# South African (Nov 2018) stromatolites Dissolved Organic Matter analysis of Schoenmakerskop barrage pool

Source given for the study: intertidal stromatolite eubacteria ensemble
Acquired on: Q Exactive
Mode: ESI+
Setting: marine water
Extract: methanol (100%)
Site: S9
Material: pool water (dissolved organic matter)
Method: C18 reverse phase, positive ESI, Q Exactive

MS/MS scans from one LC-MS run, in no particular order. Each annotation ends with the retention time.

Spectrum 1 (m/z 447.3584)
447.358 : 384 precursor | 403.368 : 595 C26H47N2O+ loss of CO2 | 199.180 : 510 C11H23N2O+ | 149.132 : 114 C11H17+ | 135.117 : 99 C10H15+ | 131.118 : 999 C6H15N2O+ | 123.117 : 86 C9H15+ | 121.101 : 116 C9H13+ | 114.091 : 912 C6H12NO+ | 109.101 : 160 C8H13+ | 107.085 : 112 C8H11+ | 95.086 : 228 C7H11+ | 93.070 : 85 C7H9+ | 81.070 : 220 C6H9+
Which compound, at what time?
Likely formula C27H46N2O3 ([M+H]+, ion C27H47N2O3+). Class: Prenol lipids. (p = 0.98). Retention 9.51 min.

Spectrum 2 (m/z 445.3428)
445.343 : 440 precursor | 401.352 : 722 C26H45N2O+ loss of CO2 | 199.180 : 563 C11H23N2O+ | 147.117 : 307 C11H15+ | 133.101 : 581 C10H13+ | 131.118 : 999 C6H15N2O+ | 121.101 : 179 C9H13+ | 119.085 : 255 C9H11+ | 114.091 : 983 C6H12NO+ | 109.101 : 354 C8H13+ | 107.085 : 227 C8H11+ | 105.070 : 220 C8H9+ | 95.085 : 381 C7H11+ | 81.070 : 288 C6H9+
What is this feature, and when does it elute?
Likely formula C27H44N2O3 ([M+H]+, ion C27H45N2O3+). (p = 0.86). Retention 9.21 min.

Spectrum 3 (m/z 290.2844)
290.284 : 999 precursor | 205.195 : 115 C15H25+ loss of C5H11N | 149.133 : 359 C11H17+ | 135.117 : 329 C10H15+ | 123.117 : 193 C9H15+ | 121.101 : 259 C9H13+ | 109.101 : 483 C8H13+ | 107.086 : 230 C8H11+ | 97.101 : 65 C7H13+ | 95.086 : 597 C7H11+ | 93.070 : 168 C7H9+ | 86.097 : 157 C5H12N+ | 81.070 : 589 C6H9+ | 79.054 : 76 C6H7+
Identity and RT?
Composition C20H36N+; not identified further. (p = 1.00). Retention 9.77 min.

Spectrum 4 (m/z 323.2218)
323.221 : 515 precursor | 231.174 : 868 | 213.164 : 806 C16H21+ | 171.117 : 340 C13H15+ | 147.117 : 704 C11H15+ | 145.101 : 334 C11H13+ | 135.117 : 388 C10H15+ | 133.101 : 999 C10H13+ | 131.085 : 347 C10H11+ | 121.101 : 533 C9H13+ | 119.085 : 386 C9H11+ | 105.070 : 357 C8H9+ | 91.054 : 475 C7H7+ | 81.070 : 368 C6H9+
What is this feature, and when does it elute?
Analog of Dihydrotestosterone (CC12CCC3C(CCC4CC(=O)CCC43C)C1CCC2O); mass difference +31.9898, +O2. Ion C19H31O4+, neutral C19H30O4. The formula is firmer than the structure. Retention 9.33 min.

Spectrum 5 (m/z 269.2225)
269.220 : 85 precursor | 179.143 : 60 C12H19O+ loss of C3H10N2O | 149.096 : 64 | 129.102 : 989 C6H13N2O+ | 123.117 : 78 C9H15+ | 122.096 : 331 C8H12N+ | 121.101 : 75 C9H13+ | 109.101 : 116 C8H13+ | 107.085 : 96 C8H11+ | 105.070 : 999 C8H9+ | 95.085 : 107 C7H11+ | 93.070 : 72 C7H9+ | 84.081 : 213 C5H10N+ | 81.070 : 138 C6H9+
Annotation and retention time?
Best ion formula, uncertain: C15H29N2O2+. (p = 0.52). Retention 8.77 min.

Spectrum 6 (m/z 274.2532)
274.251 : 999 precursor | 256.178 : 80 | 205.195 : 87 C15H25+ loss of C4H7N | 149.132 : 461 C11H17+ | 137.132 : 711 C10H17+ | 135.117 : 308 C10H15+ | 123.117 : 239 C9H15+ | 121.101 : 181 C9H13+ | 109.101 : 476 C8H13+ | 107.085 : 203 C8H11+ | 95.086 : 701 C7H11+ | 93.070 : 190 C7H9+ | 85.101 : 121 C6H13+ | 81.070 : 644 C6H9+
Identity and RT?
Composition C19H32N+; not identified further. (p = 1.00). Retention 9.37 min.

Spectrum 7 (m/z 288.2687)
288.267 : 620 precursor | 203.179 : 230 C15H23+ loss of C5H11N | 161.132 : 202 C12H17+ | 147.117 : 593 C11H15+ | 133.101 : 999 C10H13+ | 123.117 : 208 C9H15+ | 121.101 : 280 C9H13+ | 119.085 : 460 C9H11+ | 109.101 : 650 C8H13+ | 107.085 : 400 C8H11+ | 105.070 : 423 C8H9+ | 95.086 : 730 C7H11+ | 93.070 : 239 C7H9+ | 81.070 : 492 C6H9+
What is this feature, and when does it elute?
Composition C20H34N+; not identified further. (p = 0.98). Retention 9.53 min.

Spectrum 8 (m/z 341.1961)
323.185 : 656 C18H27O5+ loss of H2O | 309.170 : 150 C17H25O5+ loss of CH4O | 295.191 : 113 C17H27O4+ loss of CH2O2 | 291.159 : 160 C17H23O4+ loss of CH6O2 | 267.123 : 999 C14H19O5+ loss of C4H10O | 263.164 : 584 C16H23O3+ loss of C2H6O3 | 249.112 : 84 | 245.154 : 122 C16H21O2+ loss of C2H8O4 | 235.096 : 663 | 207.101 : 300 C12H15O3+ | 193.086 : 98 C11H13O3+ | 189.091 : 100 | 165.091 : 208 C10H13O2+ | 115.039 : 253 C5H7O3+
Annotation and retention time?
Composition C18H29O6+; not identified further. (p = 0.99). Retention 9.39 min.

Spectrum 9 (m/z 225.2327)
225.232 : 999 precursor | 208.206 : 153 C14H26N+ loss of NH3 | 193.122 : 58 | 165.091 : 109 | 157.170 : 82 C9H21N2+ loss of C5H8 | 154.159 : 720 C10H20N+ loss of C4H9N | 147.117 : 47 | 140.143 : 276 C9H18N+ loss of C5H11N | 138.128 : 137 C9H16N+ loss of C5H13N | 119.085 : 46 C9H11+ | 109.101 : 42 C8H13+ | 95.086 : 45 C7H11+ | 86.096 : 92 C5H12N+ | 84.081 : 131 C5H10N+
Annotation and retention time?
Likely formula C14H28N2 ([M+H]+, ion C14H29N2+). (p = 0.90). Retention 8.80 min.

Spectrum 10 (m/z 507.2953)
507.295 : 875 precursor | 489.285 : 999 C28H41O7+ loss of H2O | 403.211 : 149 C23H31O6+ | 375.216 : 157 C22H31O5+ | 263.164 : 159 C16H23O3+ | 255.123 : 433 C13H19O5+ | 251.128 : 713 C14H19O4+ | 239.164 : 185 C14H23O3+ | 237.112 : 298 C13H17O4+ | 223.133 : 478 C13H19O3+ | 167.107 : 847 C10H15O2+ | 153.091 : 801 C9H13O2+ | 137.096 : 215 C9H13O+ | 125.096 : 154 C8H13O+
Annotation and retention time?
Composition C28H43O8+; not identified further. Class: Pyrans. (p = 1.00). Retention 9.75 min.

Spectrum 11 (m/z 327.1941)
327.196 : 999 precursor | 145.101 : 265 C11H13+ | 137.096 : 240 C9H13O+ | 133.101 : 298 C10H13+ | 121.101 : 307 C9H13+ | 119.086 : 296 C9H11+ | 109.101 : 390 C8H13+ | 109.065 : 239 C7H9O+ | 107.086 : 319 C8H11+ | 105.070 : 266 C8H9+ | 95.086 : 481 C7H11+ | 93.070 : 287 C7H9+ | 85.065 : 236 C5H9O+ | 81.070 : 435 C6H9+
What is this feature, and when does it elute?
Composition C21H27O3+; not identified further. (p = 1.00). Retention 9.82 min.

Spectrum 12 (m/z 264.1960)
264.197 : 817 precursor | 246.186 : 203 C16H24NO+ loss of H2O | 170.118 : 699 C9H16NO2+ loss of C7H10 | 149.096 : 247 C10H13O+ | 147.117 : 999 C11H15+ | 145.101 : 239 C11H13+ | 142.086 : 164 C7H12NO2+ | 131.086 : 371 C10H11+ | 119.086 : 274 C9H11+ | 107.086 : 608 C8H11+ | 105.070 : 265 C8H9+ | 93.070 : 148 C7H9+ | 91.054 : 161 C7H7+ | 79.054 : 471 C6H7+
Identity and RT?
Composition C16H26NO2+; not identified further. (p = 1.00). Retention 9.77 min.

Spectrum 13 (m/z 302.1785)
302.180 : 32 precursor | 256.173 : 144 C14H26NOS+ loss of CH2O2 | 232.137 : 417 C11H22NO2S+ loss of C4H6O | 215.110 : 837 C11H19O2S+ loss of C4H9NO | 187.115 : 27 | 186.131 : 223 C10H20NS+ | 181.122 : 38 | 169.105 : 999 C10H17S+ | 157.105 : 70 C9H17S+ | 135.117 : 94 C10H15+ | 127.058 : 85 C7H11S+ | 113.042 : 53 C6H9S+ | 93.070 : 43 C7H9+ | 88.076 : 48 C4H10NO+
What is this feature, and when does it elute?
Likely formula C15H27NO3S ([M+H]+, ion C15H28NO3S+). Class: Carboxylic acids and derivatives. (p = 0.96). Retention 9.65 min.

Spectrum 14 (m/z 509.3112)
491.301 : 988 C28H43O7+ loss of H2O | 473.290 : 226 C28H41O6+ loss of 2 H2O | 363.180 : 75 C20H27O6+ | 325.165 : 87 C17H25O6+ | 307.154 : 74 C17H23O5+ | 263.164 : 153 C16H23O3+ | 251.128 : 999 C14H19O4+ | 223.133 : 541 C13H19O3+ | 193.086 : 54 C11H13O3+ | 167.143 : 65 C11H19O+ | 167.107 : 75 C10H15O2+ | 153.091 : 70 C9H13O2+ | 137.096 : 295 C9H13O+ | 109.101 : 62 C8H13+
Which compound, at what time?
Composition C28H45O8+; not identified further. Class: Pyrans. (p = 0.99). Retention 9.84 min.

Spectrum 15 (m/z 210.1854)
210.185 : 999 precursor | 128.107 : 708 C7H14NO+ loss of C6H10 | 83.086 : 204 C6H11+
Identity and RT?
Likely formula C13H23NO ([M+H]+, ion C13H24NO+). (p = 0.97). Retention 9.81 min.
Structure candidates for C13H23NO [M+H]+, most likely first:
  N,N-dicyclohexylformamide, O=CN(C1CCCCC1)C1CCCCC1, p=0.40
  N-cyclohexylcyclohexanecarboxamide, O=C(NC1CCCCC1)C1CCCCC1, p=0.07
  other, p=0.53

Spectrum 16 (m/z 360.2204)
360.219 : 22 precursor | 262.147 : 110 C12H24NO3S+ loss of C6H10O | 232.100 : 327 C10H18NO3S+ | 231.105 : 46 C11H19O3S+ | 200.128 : 999 C10H18NO3+ | 136.043 : 26 | 134.027 : 142 C4H8NO2S+ | 127.112 : 47 C8H15O+ | 109.101 : 92 C8H13+ | 102.055 : 44 C4H8NO2+ | 99.080 : 26 | 88.039 : 22 | 88.022 : 23 | 81.070 : 21
Identity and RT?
Best ion formula, uncertain: C18H34NO4S+. (p = 0.67). Retention 8.62 min.

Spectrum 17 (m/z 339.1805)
339.183 : 260 precursor | 321.171 : 452 C18H25O5+ loss of H2O | 303.159 : 345 C18H23O4+ loss of 2 H2O | 279.159 : 416 C16H23O4+ loss of C2H4O2 | 263.128 : 248 C15H19O4+ loss of C3H8O2 | 261.149 : 687 C16H21O3+ loss of C2H6O3 | 193.122 : 270 C12H17O2+ | 169.122 : 367 C10H17O2+ | 153.055 : 674 C8H9O3+ | 151.075 : 259 C9H11O2+ | 111.080 : 337 C7H11O+ | 111.044 : 999 C6H7O2+ | 107.086 : 270 C8H11+ | 85.029 : 322 C4H5O2+
Identity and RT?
Composition C18H27O6+; not identified further. (p = 1.00). Retention 8.56 min.

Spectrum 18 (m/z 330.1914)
287.164 : 186 | 281.174 : 139 | 281.138 : 241 C15H21O5+ loss of CH7NO | 263.164 : 133 | 239.128 : 157 C13H19O4+ loss of C3H9NO2 | 221.117 : 171 C13H17O3+ | 165.055 : 999 C9H9O3+ | 133.101 : 108 C10H13+ | 121.101 : 141 C9H13+ | 119.085 : 107 C9H11+ | 109.101 : 121 C8H13+ | 107.086 : 123 C8H11+ | 95.086 : 129 C7H11+ | 81.070 : 103 C6H9+
Which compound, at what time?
Likely formula C16H24O6 ([M+NH4]+, ion C16H28NO6+). (p = 0.97). Retention 9.23 min.
Structure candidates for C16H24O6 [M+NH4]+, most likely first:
  Murranofuran A, CCC(C)(C(=O)OC)C(=O)C1=COC(OC)C1C(C)C(C)=O, p=0.11
  other, p=0.89

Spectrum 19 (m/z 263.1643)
263.164 : 455 precursor | 245.153 : 147 C16H21O2+ loss of H2O | 203.143 : 165 C14H19O+ loss of C2H4O2 | 187.112 : 189 C13H15O+ loss of C3H8O2 | 185.132 : 194 C14H17+ loss of C2H6O3 | 175.112 : 278 C12H15O+ loss of C4H8O2 | 161.096 : 999 C11H13O+ | 159.117 : 200 C12H15+ | 157.101 : 180 C12H13+ | 149.096 : 163 C10H13O+ | 133.101 : 695 C10H13+ | 119.085 : 344 C9H11+ | 107.085 : 137 C8H11+ | 105.070 : 290 C8H9+
Which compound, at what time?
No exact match. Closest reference: Damsin, C=C1C(=O)OC2C1CCC(C)C1CCC(=O)C12C ([M+H]+ 249.1485), shifted by +14.0157 (+CH2). That gives C16H22O3 ([M+H]+). The scaffold is a hypothesis. Retention 8.73 min.

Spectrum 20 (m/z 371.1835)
371.183 : 999 precursor | 157.101 : 218 C12H13+ | 149.096 : 205 C10H13O+ | 145.101 : 260 C11H13+ | 133.101 : 236 C10H13+ | 131.085 : 204 C10H11+ | 121.101 : 230 C9H13+ | 119.085 : 246 C9H11+ | 109.101 : 266 C8H13+ | 107.086 : 264 C8H11+ | 95.085 : 297 C7H11+ | 95.049 : 226 C6H7O+ | 93.070 : 236 C7H9+ | 81.070 : 305 C6H9+
Identity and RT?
Likely formula C20H28O5 ([M+Na]+, ion C20H28NaO5+). Class: Prenol lipids. (p = 0.96). Retention 9.44 min.

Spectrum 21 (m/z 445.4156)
445.412 : 89 precursor | 376.345 : 718 C24H44N2O+• | 276.269 : 999 C19H34N+ | 274.253 : 222 C19H32N+ | 149.133 : 187 C11H17+ | 137.132 : 228 C10H17+ | 135.117 : 161 C10H15+ | 123.117 : 117 C9H15+ | 121.101 : 126 C9H13+ | 109.101 : 221 C8H13+ | 107.086 : 114 C8H11+ | 95.085 : 254 C7H11+ | 93.070 : 91 C7H9+ | 81.070 : 236 C6H9+
Which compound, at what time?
Composition C29H53N2O+; not identified further. (p = 0.97). Retention 8.85 min.

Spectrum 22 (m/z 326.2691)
326.270 : 135 precursor | 308.258 : 999 C19H34NO2+ loss of H2O | 290.248 : 119 C19H32NO+ loss of 2 H2O | 181.159 : 353 C12H21O+ | 119.085 : 70 C9H11+ | 112.076 : 108 C6H10NO+ | 110.060 : 192 C6H8NO+ | 109.101 : 250 C8H13+ | 97.101 : 70 C7H13+ | 95.049 : 72 C6H7O+ | 94.065 : 107 C6H8N+ | 82.065 : 337 C5H8N+ | 81.070 : 77 C6H9+ | 80.050 : 123 C5H6N+
What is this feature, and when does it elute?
Composition C19H36NO3+; not identified further. (p = 0.99). Retention 8.89 min.

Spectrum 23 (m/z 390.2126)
373.185 : 951 C18H29O8+ loss of NH3 | 245.138 : 58 C12H21O5+ | 227.127 : 63 C12H19O4+ | 183.102 : 44 C10H15O3+ | 173.081 : 999 C8H13O4+ | 155.070 : 392 C8H11O3+ | 147.065 : 45 C6H11O4+ | 129.054 : 119 C6H9O3+ | 127.075 : 22 | 111.044 : 180 C6H7O2+ | 101.060 : 65 C5H9O2+ | 95.085 : 22 | 93.070 : 22 | 83.049 : 47 C5H7O+
What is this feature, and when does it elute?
Likely formula C18H28O8 ([M+NH4]+, ion C18H32NO8+). Class: Carboxylic acids and derivatives. (p = 0.99). Retention 8.76 min.
Structure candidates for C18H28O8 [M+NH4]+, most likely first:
  O=C1CCCCC(=O)OCCOC(=O)CCCCC(=O)OCCCCO1 (in silico), p=0.11
  other, p=0.89

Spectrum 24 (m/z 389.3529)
389.353 : 999 precursor | 185.165 : 559 C10H21N2O+ | 149.132 : 119 C11H17+ | 135.117 : 113 C10H15+ | 123.117 : 85 C9H15+ | 121.101 : 124 C9H13+ | 117.102 : 968 C5H13N2O+ | 109.101 : 210 C8H13+ | 107.085 : 141 C8H11+ | 100.076 : 513 C5H10NO+ | 95.085 : 236 C7H11+ | 95.049 : 53 C6H7O+ | 93.070 : 111 C7H9+ | 81.070 : 243 C6H9+
Identity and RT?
Composition C25H45N2O+; not identified further. Class: Prenol lipids. (p = 0.91). Retention 9.59 min.

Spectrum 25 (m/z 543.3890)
489.356 : 592 C30H49O5+ loss of 3 H2O | 471.346 : 999 C30H47O4+ loss of H8O4 | 402.188 : 539 | 319.227 : 471 | 221.154 : 661 C14H21O2+ | 193.159 : 712 C13H21O+ | 165.127 : 816 C11H17O+ | 163.112 : 543 C11H15O+ | 155.107 : 633 C9H15O2+ | 149.096 : 640 C10H13O+ | 133.101 : 477 C10H13+ | 127.112 : 741 C8H15O+ | 125.096 : 500 C8H13O+ | 107.086 : 612 C8H11+
Which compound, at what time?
Likely formula C30H54O8 ([M+H]+, ion C30H55O8+). Class: Prenol lipids. (p = 0.91). Retention 8.97 min.

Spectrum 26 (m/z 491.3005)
491.303 : 450 precursor | 473.290 : 245 C28H41O6+ loss of H2O | 363.181 : 98 C20H27O6+ | 263.164 : 145 C16H23O3+ | 251.128 : 999 C14H19O4+ | 223.133 : 657 C13H19O3+ | 193.122 : 64 C12H17O2+ | 193.086 : 73 C11H13O3+ | 167.107 : 77 C10H15O2+ | 165.091 : 65 C10H13O2+ | 153.091 : 76 C9H13O2+ | 137.096 : 367 C9H13O+ | 109.101 : 93 C8H13+ | 107.085 : 56 C8H11+
Annotation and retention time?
Composition C28H43O7+; not identified further. Class: Pyrans. (p = 1.00). Retention 9.52 min.

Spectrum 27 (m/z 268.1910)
251.165 : 99 C15H23O3+ loss of NH3 | 236.238 : 112 | 226.180 : 390 C13H24NO2+ loss of C2H2O | 208.169 : 292 C13H22NO+ loss of C2H4O2 | 177.127 : 249 C12H17O+ loss of C3H9NO2 | 166.159 : 647 C11H20N+ | 149.132 : 999 C11H17+ | 121.101 : 201 C9H13+ | 109.101 : 130 C8H13+ | 107.086 : 229 C8H11+ | 95.085 : 169 C7H11+ | 93.070 : 237 C7H9+ | 81.070 : 301 C6H9+ | 79.054 : 113 C6H7+
What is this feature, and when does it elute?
Composition C15H26NO3+; not identified further. Class: Carboxylic acids and derivatives. (p = 1.00). Retention 9.58 min.

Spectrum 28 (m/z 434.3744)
434.374 : 999 precursor | 417.347 : 497 C26H45N2O2+ loss of NH3 | 265.227 : 53 C16H29N2O+ | 182.154 : 978 C11H20NO+ | 133.101 : 52 C10H13+ | 125.096 : 94 C8H13O+ | 112.076 : 69 C6H10NO+ | 109.101 : 44 C8H13+ | 107.086 : 48 C8H11+ | 98.096 : 85 C6H12N+ | 95.085 : 40 C7H11+ | 95.049 : 39 C6H7O+ | 86.096 : 43 C5H12N+ | 81.070 : 44 C6H9+
Annotation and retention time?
Composition C26H48N3O2+; not identified further. (p = 0.99). Retention 8.83 min.

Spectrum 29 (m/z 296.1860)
219.138 : 462 C14H19O2+ loss of C2H7NO2 | 201.127 : 83 C14H17O+ loss of C2H9NO3 | 177.127 : 104 C12H17O+ | 175.112 : 68 C12H15O+ | 161.096 : 999 C11H13O+ | 159.117 : 278 C12H15+ | 143.085 : 151 C11H11+ | 137.096 : 78 C9H13O+ | 136.088 : 74 | 135.080 : 412 C9H11O+ | 133.101 : 346 C10H13+ | 109.065 : 153 C7H9O+ | 107.086 : 132 C8H11+ | 105.070 : 82 C8H9+
Which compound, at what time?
Composition C16H26NO4+; not identified further. (p = 1.00). Retention 9.24 min.
